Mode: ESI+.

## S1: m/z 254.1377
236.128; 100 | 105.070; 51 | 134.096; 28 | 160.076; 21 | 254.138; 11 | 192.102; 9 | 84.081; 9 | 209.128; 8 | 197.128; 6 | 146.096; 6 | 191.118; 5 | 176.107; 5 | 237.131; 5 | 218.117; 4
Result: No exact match. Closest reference: a known compound, OCC(O)C(O)C(O)CNCCc1ccccc1 ([M+H]+ 256.1543), shifted by -2.0157 (-H2). That gives C13H19NO4 ([M+H]+). The formula is firmer than the structure. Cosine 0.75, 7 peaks. Observed at 1.1 min.
Assigned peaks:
  105.070 C8H9+
  134.096 C9H12N+
  146.096 C10H12N+
  218.117 C13H16NO2+ (2 H2O lost)
  236.128 C13H18NO3+ (H2O lost)
  254.138 C13H20NO4+ (precursor)

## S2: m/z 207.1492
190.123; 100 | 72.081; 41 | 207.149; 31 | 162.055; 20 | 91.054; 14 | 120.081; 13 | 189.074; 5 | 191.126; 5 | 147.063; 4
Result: C12H19N2O+; most likely C12H18N2O as [M+H]+. No structure assigned. (p = 0.98). Observed at 1.1 min.
Possible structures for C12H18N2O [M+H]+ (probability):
  N-(4-aminobutyl)-2-phenylacetamide, NCCCCNC(=O)Cc1ccccc1 (in silico): 0.22
  other: 0.78
Assigned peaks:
  72.081 C4H10N+
  91.054 C7H7+
  120.081 C8H10N+ (C4H9NO lost)
  190.123 C12H16NO+ (NH3 lost)
  207.149 C12H19N2O+ (precursor)

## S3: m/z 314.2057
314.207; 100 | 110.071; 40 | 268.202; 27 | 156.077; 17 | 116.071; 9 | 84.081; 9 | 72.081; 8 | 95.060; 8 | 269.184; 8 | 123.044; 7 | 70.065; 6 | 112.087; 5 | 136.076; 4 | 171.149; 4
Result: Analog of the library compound (CCCCCCCCC(=O)NC(Cc1c[nH]cn1)C(=O)O); mass difference +18.0106, +H2O. Ion formula C15H28N3O4+. Treat the relationship as a lead only. Observed at 1.1 min.
Assigned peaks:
  70.065 C4H8N+
  72.081 C4H10N+
  84.081 C5H10N+
  95.060 C5H7N2+
  110.071 C5H8N3+
  112.087 C5H10N3+
  116.071 C5H10NO2+
  136.076 C8H10NO+
  156.077 C6H10N3O2+
  268.202 C14H26N3O2+ (CH2O2 lost)
  314.207 C15H28N3O4+ (precursor)

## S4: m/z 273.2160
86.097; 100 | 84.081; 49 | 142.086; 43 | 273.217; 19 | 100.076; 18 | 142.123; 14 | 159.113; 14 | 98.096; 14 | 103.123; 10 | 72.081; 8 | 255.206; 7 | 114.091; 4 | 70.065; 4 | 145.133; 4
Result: C14H29N2O3+; most likely C14H28N2O3 as [M+H]+. No structure assigned. (p = 0.86). Observed at 1.2 min.
Assigned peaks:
  72.081 C4H10N+
  84.081 C5H10N+
  86.097 C5H12N+
  98.096 C6H12N+
  100.076 C5H10NO+
  103.123 C5H15N2+
  114.091 C6H12NO+
  142.086 C7H12NO2+
  142.123 C8H16NO+
  159.113 C7H15N2O2+
  255.206 C14H27N2O2+ (H2O lost)
  273.217 C14H29N2O3+ (precursor)

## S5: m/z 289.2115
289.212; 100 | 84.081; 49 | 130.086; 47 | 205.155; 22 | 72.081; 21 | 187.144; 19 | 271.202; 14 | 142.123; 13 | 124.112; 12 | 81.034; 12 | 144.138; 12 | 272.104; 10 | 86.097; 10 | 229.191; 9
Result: C14H29N2O4+; most likely C14H28N2O4 as [M+H]+. No structure assigned. (p = 0.92). Observed at 1.2 min.
Assigned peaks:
  72.081 C4H10N+
  81.034 C5H5O+
  84.081 C5H10N+
  86.097 C5H12N+
  124.112 C8H14N+
  130.086 C6H12NO2+
  142.123 C8H16NO+
  144.138 C8H18NO+
  187.144 C9H19N2O2+
  205.155 C9H21N2O3+ (C5H8O lost)
  229.191 C12H25N2O2+ (C2H4O2 lost)
  271.202 C14H27N2O3+ (H2O lost)
  289.212 C14H29N2O4+ (precursor)

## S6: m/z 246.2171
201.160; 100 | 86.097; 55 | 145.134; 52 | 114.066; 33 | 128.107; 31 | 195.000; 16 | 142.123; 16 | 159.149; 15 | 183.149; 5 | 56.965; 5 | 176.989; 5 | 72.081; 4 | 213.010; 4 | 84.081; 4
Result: Ion formula C12H28N3O2+; adduct and structure open. Likely class: Carboxylic acids and derivatives. (p = 1.00). Observed at 1.2 min.
Assigned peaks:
  72.081 C4H10N+
  86.097 C5H12N+
  114.066 C4H8N3O+
  128.107 C7H14NO+
  142.123 C8H16NO+
  145.134 C7H17N2O+
  159.149 C8H19N2O+ (C4H9NO lost)
  183.149 C10H19N2O+ (C2H9NO lost)
  201.160 C10H21N2O2+ (C2H7N lost)

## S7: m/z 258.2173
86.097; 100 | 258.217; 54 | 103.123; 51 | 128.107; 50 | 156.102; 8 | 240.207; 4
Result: C13H28N3O2+; most likely C13H27N3O2 as [M+H]+. No structure assigned. Likely class: Carboxylic acids and derivatives. (p = 0.98). Observed at 1.3 min.
Possible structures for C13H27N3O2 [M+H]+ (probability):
  CC(=O)NC(CC(C)C)C(=O)NCCCCCN (in silico): 0.10
  CCC(C)C(NC(C)=O)C(=O)NCCCCCN (in silico): 0.08
  other: 0.82
Assigned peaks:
  86.097 C5H12N+
  103.123 C5H15N2+
  128.107 C7H14NO+
  156.102 C8H14NO2+
  258.217 C13H28N3O2+ (precursor)

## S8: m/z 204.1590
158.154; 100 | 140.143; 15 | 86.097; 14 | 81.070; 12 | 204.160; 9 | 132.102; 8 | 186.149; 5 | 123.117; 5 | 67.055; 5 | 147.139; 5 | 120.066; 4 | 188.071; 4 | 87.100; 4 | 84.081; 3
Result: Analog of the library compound (CC(C)CC(NCC(O)C(O)CO)C(=O)O); mass difference -31.9898, -O2. That gives C10H21NO3 ([M+H]+). The link is tentative. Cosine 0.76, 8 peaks. Observed at 1.3 min.
Assigned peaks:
  86.097 C5H12N+
  132.102 C6H14NO2+ (C4H8O lost)
  140.143 C9H18N+ (CH2O2 + H2O lost)
  158.154 C9H20NO+ (CH2O2 lost)
  186.149 C10H20NO2+ (H2O lost)
  204.160 C10H22NO3+ (precursor)

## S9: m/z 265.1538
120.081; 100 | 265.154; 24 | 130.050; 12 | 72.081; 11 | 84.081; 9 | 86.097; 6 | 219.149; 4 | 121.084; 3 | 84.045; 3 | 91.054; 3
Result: Formula C14H20N2O3, ion [M+H]+. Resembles Phenylalanylvaline (CC(C)C(NC(=O)C(N)Cc1ccccc1)C(=O)O) but not peak for peak; possibly an isomer. Belongs to Organic acids and derivatives > Carboxylic acids and derivatives. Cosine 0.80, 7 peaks. Observed at 1.4 min.
Assigned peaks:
  72.081 C4H10N+
  84.045 C4H6NO+
  84.081 C5H10N+
  86.097 C5H12N+
  120.081 C8H10N+
  219.149 C13H19N2O+ (CH2O2 lost)
  265.154 C14H21N2O3+ (precursor)

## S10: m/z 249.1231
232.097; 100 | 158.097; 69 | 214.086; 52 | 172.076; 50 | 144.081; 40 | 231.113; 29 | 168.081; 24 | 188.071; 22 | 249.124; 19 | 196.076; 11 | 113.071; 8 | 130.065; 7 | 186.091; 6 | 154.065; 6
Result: C13H17N2O3+; most likely C13H16N2O3 as [M+H]+. No structure assigned. (p = 0.80). Observed at 1.4 min.
Possible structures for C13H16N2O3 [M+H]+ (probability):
  2-amino-3-[2-(2-hydroxyethyl)-1H-indol-3-yl]propanoic acid, NC(Cc1c(CCO)[nH]c2ccccc12)C(=O)O: 0.19
  NC(CC12OCCC1Nc1ccccc12)C(=O)O: 0.03
  NC(CC12CCOC1Nc1ccccc12)C(=O)O: 0.03
  other: 0.75
Assigned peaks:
  113.071 C5H9N2O+
  130.065 C9H8N+
  144.081 C10H10N+
  154.065 C11H8N+ (C2H9NO3 lost)
  158.097 C11H12N+ (C2H5NO3 lost)
  168.081 C12H10N+ (CH7NO3 lost)
  172.076 C11H10NO+ (C2H7NO2 lost)
  186.091 C12H12NO+ (CH5NO2 lost)
  188.071 C11H10NO2+ (C2H7NO lost)
  196.076 C13H10NO+ (2 H2O + NH3 lost)
  214.086 C13H12NO2+ (H2O + NH3 lost)
  231.113 C13H15N2O2+ (H2O lost)
  232.097 C13H14NO3+ (NH3 lost)
  249.124 C13H17N2O3+ (precursor)

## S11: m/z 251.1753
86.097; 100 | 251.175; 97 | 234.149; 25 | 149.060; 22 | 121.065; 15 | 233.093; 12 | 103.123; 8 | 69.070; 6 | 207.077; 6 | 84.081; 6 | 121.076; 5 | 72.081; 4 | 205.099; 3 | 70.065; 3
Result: C14H23N2O2+; most likely C14H22N2O2 as [M+H]+. No structure assigned. (p = 0.92). Observed at 1.4 min.
Possible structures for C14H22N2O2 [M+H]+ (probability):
  NCCCCCNC(=O)CCc1ccccc1O (in silico): 0.14
  NCCCCCNC(=O)CCc1ccc(O)cc1 (in silico): 0.07
  other: 0.79
Assigned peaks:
  69.070 C5H9+
  84.081 C5H10N+
  86.097 C5H12N+
  103.123 C5H15N2+
  121.065 C8H9O+
  121.076 C7H9N2+
  149.060 C9H9O2+
  234.149 C14H20NO2+ (NH3 lost)
  251.175 C14H23N2O2+ (precursor)

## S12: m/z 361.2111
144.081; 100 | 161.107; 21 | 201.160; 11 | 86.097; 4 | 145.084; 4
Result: C20H29N2O4+; most likely C20H28N2O4 as [M+H]+. No structure assigned. (p = 0.94). Observed at 1.5 min.
Possible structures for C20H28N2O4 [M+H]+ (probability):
  O=C(CCCCCCCC(O)C(=O)O)NCCc1c[nH]c2ccccc12 (in silico): 0.14
  O=C(O)CCCCCCC(O)CC(=O)NCCc1c[nH]c2ccccc12 (in silico): 0.05
  other: 0.81
Assigned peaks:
  144.081 C10H10N+
  161.107 C10H13N2+
  201.160 C10H21N2O2+

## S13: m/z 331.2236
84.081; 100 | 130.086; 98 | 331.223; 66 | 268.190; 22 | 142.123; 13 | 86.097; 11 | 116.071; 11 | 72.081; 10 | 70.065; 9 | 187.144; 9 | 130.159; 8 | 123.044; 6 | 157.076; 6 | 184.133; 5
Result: C16H31N2O5+; most likely C16H30N2O5 as [M+H]+. No structure assigned. Likely class: Carboxylic acids and derivatives. (p = 0.92). Observed at 1.5 min.
Possible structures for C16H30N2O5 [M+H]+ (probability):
  NC(CCCCNC(=O)CCCCCCCCC(=O)O)C(=O)O (in silico): 0.12
  NCCCCC(NC(=O)CCCCCCCCC(=O)O)C(=O)O (in silico): 0.07
  other: 0.81
Assigned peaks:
  70.065 C4H8N+
  72.081 C4H10N+
  84.081 C5H10N+
  86.097 C5H12N+
  116.071 C5H10NO2+
  123.044 C7H7O2+
  130.086 C6H12NO2+
  130.159 C8H20N+
  142.123 C8H16NO+
  157.076 C10H9N2+
  184.133 C10H18NO2+
  187.144 C9H19N2O2+
  268.190 C15H26NO3+ (CH5NO2 lost)
  331.223 C16H31N2O5+ (precursor)

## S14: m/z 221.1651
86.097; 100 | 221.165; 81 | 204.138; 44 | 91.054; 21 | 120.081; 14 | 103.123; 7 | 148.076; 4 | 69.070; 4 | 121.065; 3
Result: C13H21N2O+; most likely C13H20N2O as [M+H]+. No structure assigned. (p = 0.99). Observed at 1.6 min.
Possible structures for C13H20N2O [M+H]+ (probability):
  N-(5-aminopentyl)-2-phenylacetamide, NCCCCCNC(=O)Cc1ccccc1 (in silico): 0.23
  other: 0.77
Assigned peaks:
  86.097 C5H12N+
  91.054 C7H7+
  103.123 C5H15N2+
  120.081 C8H10N+
  204.138 C13H18NO+ (NH3 lost)
  221.165 C13H21N2O+ (precursor)

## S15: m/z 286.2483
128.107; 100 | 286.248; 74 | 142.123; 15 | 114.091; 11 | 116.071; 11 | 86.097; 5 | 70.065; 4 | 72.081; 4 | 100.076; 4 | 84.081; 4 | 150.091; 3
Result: C15H32N3O2+; most likely C15H31N3O2 as [M+H]+. No structure assigned. (p = 0.85). Observed at 1.6 min.
Possible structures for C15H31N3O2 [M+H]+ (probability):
  CCCC(=O)NCCCCNCCCNC(=O)CCC (in silico): 0.09
  CC(C)C(=O)NCCCCNCCCNC(=O)C(C)C (in silico): 0.06
  other: 0.85
Assigned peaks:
  70.065 C4H8N+
  72.081 C4H10N+
  86.097 C5H12N+
  114.091 C6H12NO+
  116.071 C5H10NO2+
  128.107 C7H14NO+
  142.123 C8H16NO+
  286.248 C15H32N3O2+ (precursor)

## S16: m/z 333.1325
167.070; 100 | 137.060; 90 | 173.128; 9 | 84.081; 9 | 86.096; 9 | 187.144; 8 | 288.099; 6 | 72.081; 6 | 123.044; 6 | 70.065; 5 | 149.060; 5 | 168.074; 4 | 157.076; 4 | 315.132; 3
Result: Ion formula C18H21O6+; adduct and structure open. (p = 1.00). Observed at 1.6 min.
Assigned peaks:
  123.044 C7H7O2+
  137.060 C8H9O2+
  149.060 C9H9O2+
  167.070 C9H11O3+

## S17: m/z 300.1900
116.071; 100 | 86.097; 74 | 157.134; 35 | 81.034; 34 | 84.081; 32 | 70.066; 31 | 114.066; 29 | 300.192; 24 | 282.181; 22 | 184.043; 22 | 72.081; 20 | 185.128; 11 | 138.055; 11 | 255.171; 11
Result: C14H26N3O4+; most likely C14H25N3O4 as [M+H]+. No structure assigned. Likely class: Carboxylic acids and derivatives. (p = 0.91). Observed at 1.6 min.
Possible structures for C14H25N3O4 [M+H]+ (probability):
  Ala-Ile-Pro, CCC(C)C(NC(=O)C(C)N)C(=O)N1CCCC1C(=O)O: 0.33
  Ala-Leu-Pro, CC(C)CC(NC(=O)C(C)N)C(=O)N1CCCC1C(=O)O: 0.09
  Leu-Ala-Pro, CC(C)CC(N)C(=O)NC(C)C(=O)N1CCCC1C(=O)O: 0.04
  other: 0.54
Assigned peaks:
  70.066 C4H8N+
  72.081 C4H10N+
  81.034 C5H5O+
  84.081 C5H10N+
  86.097 C5H12N+
  114.066 C4H8N3O+
  116.071 C5H10NO2+
  138.055 C7H8NO2+
  157.134 C8H17N2O+
  185.128 C9H17N2O2+
  255.171 C13H23N2O3+ (CH3NO lost)
  282.181 C14H24N3O3+ (H2O lost)
  300.192 C14H26N3O4+ (precursor)

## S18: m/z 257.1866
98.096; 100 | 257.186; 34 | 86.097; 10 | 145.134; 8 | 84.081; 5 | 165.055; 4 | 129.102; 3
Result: C13H25N2O3+; most likely C13H24N2O3 as [M+H]+. No structure assigned. Likely class: Carboxylic acids and derivatives. (p = 0.95). Observed at 1.6 min.
Assigned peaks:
  84.081 C5H10N+
  86.097 C5H12N+
  98.096 C6H12N+
  145.134 C7H17N2O+
  257.186 C13H25N2O3+ (precursor)

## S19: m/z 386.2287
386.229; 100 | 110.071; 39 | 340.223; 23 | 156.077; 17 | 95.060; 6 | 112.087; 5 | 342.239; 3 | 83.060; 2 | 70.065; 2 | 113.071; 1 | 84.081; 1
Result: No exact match. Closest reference: a known compound, CCCCCC(C)NC(Cc1cnc[nH]1)C(=O)O ([M+H]+ 254.1863), shifted by +132.0423 (+C5H8O4). So [M+H]+ of C18H31N3O6. Treat the relationship as a lead only. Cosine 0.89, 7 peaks. Observed at 1.7 min.
Assigned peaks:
  83.060 C4H7N2+
  95.060 C5H7N2+
  110.071 C5H8N3+
  112.087 C5H10N3+
  156.077 C6H10N3O2+
  340.223 C17H30N3O4+ (CH2O2 lost)
  342.239 C17H32N3O4+ (CO2 lost)
  386.229 C18H32N3O6+ (precursor)

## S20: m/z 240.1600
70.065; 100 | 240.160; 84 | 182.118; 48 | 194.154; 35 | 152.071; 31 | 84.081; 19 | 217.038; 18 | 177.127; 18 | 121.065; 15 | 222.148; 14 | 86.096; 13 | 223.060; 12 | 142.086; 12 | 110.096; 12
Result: C13H22NO3+; most likely C13H21NO3 as [M+H]+. No structure assigned. (p = 0.82). Observed at 1.7 min.
Assigned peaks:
  70.065 C4H8N+
  84.081 C5H10N+
  86.096 C5H12N+
  110.096 C7H12N+
  121.065 C8H9O+
  142.086 C7H12NO2+ (C6H10O lost)
  152.071 C8H10NO2+ (C5H12O lost)
  177.127 C12H17O+ (CH5NO2 lost)
  182.118 C10H16NO2+ (C3H6O lost)
  194.154 C12H20NO+ (CH2O2 lost)
  222.148 C13H20NO2+ (H2O lost)
  240.160 C13H22NO3+ (precursor)

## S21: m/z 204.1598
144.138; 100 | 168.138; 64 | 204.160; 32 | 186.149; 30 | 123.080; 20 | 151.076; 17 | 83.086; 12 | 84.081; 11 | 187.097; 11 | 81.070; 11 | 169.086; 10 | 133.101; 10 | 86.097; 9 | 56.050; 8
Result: Ion formula C10H22NO3+; adduct and structure open. (p = 0.98). Observed at 1.8 min.
Assigned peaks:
  56.050 C3H6N+
  81.070 C6H9+
  83.086 C6H11+
  84.081 C5H10N+
  86.097 C5H12N+
  123.080 C8H11O+ (C2H11NO2 lost)
  133.101 C10H13+ (H9NO3 lost)
  144.138 C8H18NO+ (C2H4O2 lost)
  168.138 C10H18NO+ (2 H2O lost)
  186.149 C10H20NO2+ (H2O lost)
  204.160 C10H22NO3+ (precursor)

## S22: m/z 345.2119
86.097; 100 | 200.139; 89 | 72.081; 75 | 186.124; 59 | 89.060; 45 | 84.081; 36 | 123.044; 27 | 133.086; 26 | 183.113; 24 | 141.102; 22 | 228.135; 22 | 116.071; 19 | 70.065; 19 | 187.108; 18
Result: C15H29N4O5+; most likely C15H28N4O5 as [M+H]+. No structure assigned. (p = 0.94). Observed at 1.8 min.
Assigned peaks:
  70.065 C4H8N+
  72.081 C4H10N+
  84.081 C5H10N+
  86.097 C5H12N+
  89.060 C4H9O2+
  116.071 C5H10NO2+
  123.044 C7H7O2+
  133.086 C6H13O3+
  141.102 C7H13N2O+
  183.113 C9H15N2O2+
  186.124 C8H16N3O2+
  187.108 C8H15N2O3+
  200.139 C9H18N3O2+
  228.135 C10H18N3O3+

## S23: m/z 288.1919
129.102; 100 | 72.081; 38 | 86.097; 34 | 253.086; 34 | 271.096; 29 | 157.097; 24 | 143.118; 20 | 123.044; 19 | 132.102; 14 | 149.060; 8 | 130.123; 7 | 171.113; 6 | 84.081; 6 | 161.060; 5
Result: C13H26N3O4+; most likely C13H25N3O4 as [M+H]+. No structure assigned. Likely class: Carboxylic acids and derivatives. (p = 0.92). Observed at 1.8 min.
Possible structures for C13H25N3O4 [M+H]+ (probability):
  Gly-Val-Leu, CC(C)CC(NC(=O)C(NC(=O)CN)C(C)C)C(=O)O: 0.31
  Gly-Val-Ile, CCC(C)C(NC(=O)C(NC(=O)CN)C(C)C)C(=O)O: 0.07
  other: 0.62
Assigned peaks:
  72.081 C4H10N+
  84.081 C5H10N+
  86.097 C5H12N+
  123.044 C7H7O2+
  129.102 C6H13N2O+
  130.123 C7H16NO+
  132.102 C6H14NO2+
  143.118 C7H15N2O+
  149.060 C9H9O2+
  157.097 C7H13N2O2+
  171.113 C8H15N2O2+

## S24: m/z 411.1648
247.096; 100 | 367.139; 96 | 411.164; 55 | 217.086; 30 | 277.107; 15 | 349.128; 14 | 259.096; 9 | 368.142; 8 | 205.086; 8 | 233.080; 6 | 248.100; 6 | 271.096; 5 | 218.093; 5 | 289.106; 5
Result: Best ion formula, uncertain: C20H27O9+. (p = 0.59). Observed at 1.9 min.
Possible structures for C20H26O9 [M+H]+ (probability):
  7-O-Methylaloesinol, COc1cc(C)c2c(=O)cc(CC(C)O)oc2c1C1OC(CO)C(O)C(O)C1O: 0.10
  COc1cc2oc(CC(C)O)cc(=O)c2c(C)c1C1OC(CO)C(O)C(O)C1O: 0.07
  other: 0.83
Assigned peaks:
  205.086 C12H13O3+
  217.086 C13H13O3+
  233.080 C13H13O4+
  247.096 C14H15O4+
  259.096 C15H15O4+
  277.107 C15H17O5+
  289.106 C16H17O5+
  349.128 C18H21O7+ (C2H6O2 lost)
  367.139 C18H23O8+ (C2H4O lost)
  411.164 C20H27O9+ (precursor)

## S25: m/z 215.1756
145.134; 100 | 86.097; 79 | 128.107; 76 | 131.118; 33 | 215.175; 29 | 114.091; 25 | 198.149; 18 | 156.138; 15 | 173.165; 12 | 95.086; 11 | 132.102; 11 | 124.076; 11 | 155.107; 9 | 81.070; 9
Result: Ion formula C11H23N2O2+; adduct and structure open. Likely class: Carboxylic acids and derivatives. (p = 0.99). Observed at 2.0 min.
Assigned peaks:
  81.070 C6H9+
  86.097 C5H12N+
  95.086 C7H11+
  114.091 C6H12NO+
  128.107 C7H14NO+ (C4H9NO lost)
  131.118 C6H15N2O+ (C5H8O lost)
  132.102 C6H14NO2+ (C5H9N lost)
  145.134 C7H17N2O+ (C4H6O lost)
  155.107 C9H15O2+ (C2H8N2 lost)
  156.138 C9H18NO+ (C2H5NO lost)
  173.165 C9H21N2O+ (C2H2O lost)
  198.149 C11H20NO2+ (NH3 lost)
  215.175 C11H23N2O2+ (precursor)

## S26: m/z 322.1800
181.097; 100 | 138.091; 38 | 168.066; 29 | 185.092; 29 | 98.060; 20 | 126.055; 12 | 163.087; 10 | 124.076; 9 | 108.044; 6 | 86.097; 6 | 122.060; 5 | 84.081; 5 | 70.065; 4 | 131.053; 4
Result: No confident match or formula. Observed at 2.0 min.

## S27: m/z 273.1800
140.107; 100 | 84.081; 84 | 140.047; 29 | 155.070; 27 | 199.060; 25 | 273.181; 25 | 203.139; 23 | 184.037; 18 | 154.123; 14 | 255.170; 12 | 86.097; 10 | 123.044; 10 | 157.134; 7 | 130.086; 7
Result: C13H25N2O4+; most likely C13H24N2O4 as [M+H]+. No structure assigned. Likely class: Carboxylic acids and derivatives. (p = 0.93). Observed at 2.0 min.
Possible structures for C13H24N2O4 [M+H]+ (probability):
  CCCC(=O)NC(CCCCNC(=O)CC)C(=O)O (in silico): 0.14
  CCCC(=O)NCCCCC(NC(=O)CC)C(=O)O (in silico): 0.06
  other: 0.80
Assigned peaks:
  84.081 C5H10N+
  86.097 C5H12N+
  123.044 C7H7O2+
  130.086 C6H12NO2+
  140.047 C7H8O3+•
  140.107 C8H14NO+
  154.123 C9H16NO+
  155.070 C8H11O3+
  157.134 C8H17N2O+
  203.139 C9H19N2O3+ (C4H6O lost)
  255.170 C13H23N2O3+ (H2O lost)
  273.181 C13H25N2O4+ (precursor)

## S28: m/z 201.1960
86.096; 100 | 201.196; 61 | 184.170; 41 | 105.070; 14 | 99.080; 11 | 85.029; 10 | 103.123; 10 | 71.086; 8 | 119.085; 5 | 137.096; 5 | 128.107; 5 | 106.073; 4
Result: [M+H]+ of C11H24N2O; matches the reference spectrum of CCCCCC(=O)NCCCCCN. Isomers are not excluded. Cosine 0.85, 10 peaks. Observed at 2.0 min.
Assigned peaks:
  71.086 C5H11+ (piece *CCCCC)
  86.096 C5H12N+ (piece *CCCCCN)
  99.080 C6H11O+ (piece *C(=O)CCCCC)
  103.123 C5H15N2+ (piece *NCCCCCN)
  128.107 C7H14NO+ (piece *CNC(=O)CCCCC)
  184.170 C11H22NO+ (NH3 lost)
  201.196 C11H25N2O+ (precursor)

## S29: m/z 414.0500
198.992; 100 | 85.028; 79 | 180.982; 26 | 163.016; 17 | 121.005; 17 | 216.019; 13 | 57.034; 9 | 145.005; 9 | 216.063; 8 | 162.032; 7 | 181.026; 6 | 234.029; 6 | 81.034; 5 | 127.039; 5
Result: Formula C12H19Cl3O8, ion [M+NH4]+. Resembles Sucralose (OCC1OC(OC2(CCl)OC(CCl)C(O)C2O)C(O)C(O)C1Cl) but not peak for peak; possibly an isomer. Observed at 2.0 min.
Assigned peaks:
  85.028 C4H5O2+
  121.005 C4H6ClO2+
  127.039 C6H7O3+
  145.005 C6H6ClO2+
  163.016 C6H8ClO3+
  180.982 C6H7Cl2O2+
  181.026 C6H10ClO4+
  198.992 C6H9Cl2O3+
  216.019 C6H12Cl2NO3+
  216.063 C6H15ClNO5+
  234.029 C6H14Cl2NO4+

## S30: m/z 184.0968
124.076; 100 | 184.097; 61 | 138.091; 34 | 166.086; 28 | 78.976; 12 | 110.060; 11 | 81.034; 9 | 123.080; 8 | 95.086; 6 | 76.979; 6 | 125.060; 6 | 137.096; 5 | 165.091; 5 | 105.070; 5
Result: C9H14NO3+; most likely C9H13NO3 as [M+H]+. No structure assigned. (p = 0.86). Observed at 2.0 min.
Possible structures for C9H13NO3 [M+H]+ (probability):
  CC1(C)OC(=O)C2C(=O)NCCC21: 0.07
  O=C(O)CC12CCCN1C(=O)CC2 (in silico): 0.04
  other: 0.89
Assigned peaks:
  81.034 C5H5O+
  95.086 C7H11+ (C2H3NO3 lost)
  105.070 C8H9+ (CH5NO3 lost)
  110.060 C6H8NO+ (C3H6O2 lost)
  123.080 C8H11O+ (CH3NO2 lost)
  124.076 C7H10NO+ (C2H4O2 lost)
  125.060 C7H9O2+ (C2H5NO lost)
  138.091 C8H12NO+ (CH2O2 lost)
  166.086 C9H12NO2+ (H2O lost)
  184.097 C9H14NO3+ (precursor)

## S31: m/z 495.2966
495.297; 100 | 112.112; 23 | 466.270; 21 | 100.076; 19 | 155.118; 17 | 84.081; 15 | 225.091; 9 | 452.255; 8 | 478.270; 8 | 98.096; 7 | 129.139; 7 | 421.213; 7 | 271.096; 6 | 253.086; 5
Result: C28H39N4O4+; most likely C28H38N4O4 as [M+H]+. No structure assigned. Likely class: Macrolactams. (p = 0.99). Observed at 2.0 min.
Possible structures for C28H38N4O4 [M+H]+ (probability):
  O=C1CC2NCCCNCCCCN(CCCN1)C(=O)CCc1ccc(O)c(c1)Oc1ccc2cc1 (in silico): 0.18
  other: 0.82
Assigned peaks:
  84.081 C5H10N+
  98.096 C6H12N+
  100.076 C5H10NO+
  112.112 C7H14N+
  129.139 C7H17N2+
  155.118 C8H15N2O+
  225.091 C15H13O2+
  253.086 C16H13O3+
  421.213 C25H29N2O4+ (C3H10N2 lost)
  452.255 C26H34N3O4+ (C2H5N lost)
  466.270 C27H36N3O4+ (CH3N lost)
  478.270 C28H36N3O4+ (NH3 lost)
  495.297 C28H39N4O4+ (precursor)

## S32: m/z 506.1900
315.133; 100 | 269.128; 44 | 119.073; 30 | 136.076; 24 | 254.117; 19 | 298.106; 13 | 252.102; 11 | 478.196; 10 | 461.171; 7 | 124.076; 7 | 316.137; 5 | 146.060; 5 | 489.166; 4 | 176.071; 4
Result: C27H28N3O7+; most likely C27H27N3O7 as [M+H]+. No structure assigned. Likely class: Carboxylic acids and derivatives. (p = 0.98). Observed at 2.1 min.
Possible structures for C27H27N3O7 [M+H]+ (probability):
  NC1Cc2ccc(O)c(c2)Oc2ccc(cc2)CC(C(=O)O)NC(=O)C(Cc2ccc(O)cc2)NC1=O (in silico): 0.14
  NC1Cc2ccc(cc2)Oc2cc(ccc2O)CC(C(=O)O)N=C(O)C(Cc2ccc(O)cc2)N=C1O (in silico): 0.03
  other: 0.83
Assigned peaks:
  119.073 C8H9N+•
  124.076 C7H10NO+
  136.076 C8H10NO+
  146.060 C9H8NO+
  176.071 C10H10NO2+
  252.102 C16H14NO2+
  254.117 C16H16NO2+
  269.128 C16H17N2O2+
  298.106 C17H16NO4+
  315.133 C17H19N2O4+
  461.171 C26H25N2O6+ (CH3NO lost)
  478.196 C26H28N3O6+ (CO lost)
  489.166 C27H25N2O7+ (NH3 lost)

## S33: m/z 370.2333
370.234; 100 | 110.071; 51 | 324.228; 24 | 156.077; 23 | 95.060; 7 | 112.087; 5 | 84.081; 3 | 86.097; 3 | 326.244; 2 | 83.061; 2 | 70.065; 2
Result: Level 3: related to the [M+H]+ ion of a known compound, CCCCCCCCCCCC(=O)NC(Cc1c[nH]cn1)C(=O)O, with +O2 (+31.9898 Da). Ion C18H32N3O5+, neutral C18H31N3O5. Suggests two more oxygens. The link is tentative. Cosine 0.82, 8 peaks. Observed at 2.1 min.
Assigned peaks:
  83.061 C4H7N2+
  95.060 C5H7N2+
  110.071 C5H8N3+
  112.087 C5H10N3+
  156.077 C6H10N3O2+
  324.228 C17H30N3O3+ (CH2O2 lost)
  370.234 C18H32N3O5+ (precursor)

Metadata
Species: Homo sapiens
MS platform: Q Exactive
Material: feces
Method: C18 positive ESI, Q Exactive
Clinical group: healthy
Extract: ethanol-water (9:1)
Title: Amerindians UrbanizationGradient
